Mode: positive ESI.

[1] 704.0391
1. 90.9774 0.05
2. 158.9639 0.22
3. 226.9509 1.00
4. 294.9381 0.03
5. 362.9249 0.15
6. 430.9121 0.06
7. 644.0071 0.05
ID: Formula only (level 4): C18H20F3N3O21S, [M+H]+. RT = 0.2 min

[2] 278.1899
1. 84.0810 0.06 C5H10N+
2. 91.0545 0.46 C7H7+
3. 103.0546 0.05 C8H7+
4. 105.0700 0.49 C8H9+
5. 106.0732 0.05
6. 115.0538 0.12 C9H7+
7. 117.0699 0.60 C9H9+
8. 118.0732 0.09
9. 129.0698 0.23 C10H9+
10. 141.0695 0.08 C11H9+
11. 155.0855 0.41 C12H11+
12. 178.0777 0.25
13. 179.0845 0.37
14. 190.0768 0.05
15. 191.0853 1.00 C15H11+ (C5H13N lost)
16. 192.0909 0.27
17. 193.1001 0.14 C15H13+ (C5H11N lost)
18. 203.0853 0.26
19. 204.0929 0.34
20. 205.1003 0.53 C16H13+ (C4H11N lost)
21. 206.1036 0.09
22. 217.1011 0.10
23. 218.1087 0.64
24. 219.1120 0.11
25. 231.1156 0.05
26. 233.1320 0.81 C18H17+ (C2H7N lost)
27. 234.1353 0.14
28. 278.1890 0.43 precursor
ID: Composition C20H24N+; not identified further. Likely class: Dibenzocycloheptenes. Estimated probability 1.00. RT = 4.6 min

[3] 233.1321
1. 91.0539 0.44 C7H7+
2. 105.0690 0.28 C8H9+
3. 115.0540 0.09 C9H7+
4. 117.0700 0.29 C9H9+
5. 128.0621 0.09
6. 129.0711 0.20 C10H9+
7. 141.0696 0.10 C11H9+ (C7H8 lost)
8. 153.0677 0.07
9. 155.0859 0.34 C12H11+ (C6H6 lost)
10. 165.0679 0.09
11. 178.0769 0.27
12. 179.0805 0.17
13. 189.0716 0.09
14. 190.0771 0.18
15. 191.0849 1.00 C15H11+ (C3H6 lost)
16. 192.0904 0.32
17. 202.0791 0.22
18. 203.0849 0.83 C16H11+ (C2H6 lost)
19. 204.0913 0.68
20. 205.0998 0.58 C16H13+ (C2H4 lost)
21. 206.1040 0.09
22. 215.0839 0.11
23. 216.0916 0.07
24. 217.0999 0.40 C17H13+ (CH4 lost)
25. 218.1075 0.96
26. 219.1121 0.12
27. 231.1164 0.07
28. 233.1317 0.53 precursor
ID: Composition C18H17+; not identified further. Estimated probability 1.00. RT = 4.6 min

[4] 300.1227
1. 184.1118 0.10 C13H14N+
2. 212.1075 0.15 C14H14NO+ (C3H4O3 lost)
3. 213.1127 0.03
4. 268.0966 1.00 C16H14NO3+ (CH4O lost)
5. 269.1000 0.15
6. 286.1072 0.06 C16H16NO4+ (CH2 lost)
ID: Ion C17H18NO4+, likely [M+H]+ of C17H17NO4; structure open. Estimated probability 1.00. RT = 5.2 min.
Candidates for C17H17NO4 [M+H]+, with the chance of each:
  0.20 COC(=O)c1cc2cc3c4c(c2oc1=O)CCCN4CCC3 (in silico)
  0.80 something else

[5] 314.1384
1. 184.1120 0.05 C13H14N+
2. 212.1067 0.11 C14H14NO+
3. 268.0965 1.00 C16H14NO3+ (C2H6O lost)
4. 269.0997 0.16
5. 270.1028 0.02
6. 286.1072 0.05 C16H16NO4+ (C2H4 lost)
ID: Best structure, with high confidence: Coumarin 314, CCOC(=O)c1cc2cc3c4c(c2oc1=O)CCCN4CCC3 (C18H19NO4, [M+H]+). Likely class: Coumarins and derivatives. Estimated probability 0.90. RT = 5.5 min.
Candidates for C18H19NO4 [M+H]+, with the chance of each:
  0.90 Coumarin 314, CCOC(=O)c1cc2cc3c4c(c2oc1=O)CCCN4CCC3
  0.10 something else

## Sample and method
Source: Ceratotherium simum simum
Acquired on: maXis
Preparation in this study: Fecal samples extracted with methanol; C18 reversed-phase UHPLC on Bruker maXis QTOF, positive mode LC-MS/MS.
This injection: method: C18 UHPLC, Bruker maXis QTOF, positive mode; run type: standard; extract: methanol; material: standard mix
Data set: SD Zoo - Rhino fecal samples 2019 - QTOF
Keywords: rhino, transition, fecal metabolome
